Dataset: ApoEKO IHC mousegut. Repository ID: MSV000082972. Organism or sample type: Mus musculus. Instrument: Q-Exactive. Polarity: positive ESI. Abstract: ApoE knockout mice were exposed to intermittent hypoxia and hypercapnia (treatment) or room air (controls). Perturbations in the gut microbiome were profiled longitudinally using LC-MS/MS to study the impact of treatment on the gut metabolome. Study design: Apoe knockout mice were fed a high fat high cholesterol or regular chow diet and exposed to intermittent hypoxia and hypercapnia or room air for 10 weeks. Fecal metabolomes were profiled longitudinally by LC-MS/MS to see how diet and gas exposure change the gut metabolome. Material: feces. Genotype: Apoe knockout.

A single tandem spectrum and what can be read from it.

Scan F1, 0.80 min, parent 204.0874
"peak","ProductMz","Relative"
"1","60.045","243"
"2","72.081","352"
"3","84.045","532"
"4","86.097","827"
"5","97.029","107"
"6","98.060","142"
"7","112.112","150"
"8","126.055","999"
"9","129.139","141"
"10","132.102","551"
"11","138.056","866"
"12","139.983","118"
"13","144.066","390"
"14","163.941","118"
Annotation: The ion is C8H14NO5+. Confidence 1.00.
Annotated peaks: 60.045 = C2H6NO+ | 72.081 = C4H10N+ | 84.045 = C4H6NO+ | 86.097 = C5H12N+ | 97.029 = C5H5O2+ | 98.060 = C5H8NO+ | 126.055 = C6H8NO2+ (C2H6O3 lost) | 132.102 = C6H14NO2+ (C2O3 lost) | 138.056 = C7H8NO2+ (CH6O3 lost) | 144.066 = C6H10NO3+ (C2H4O2 lost)
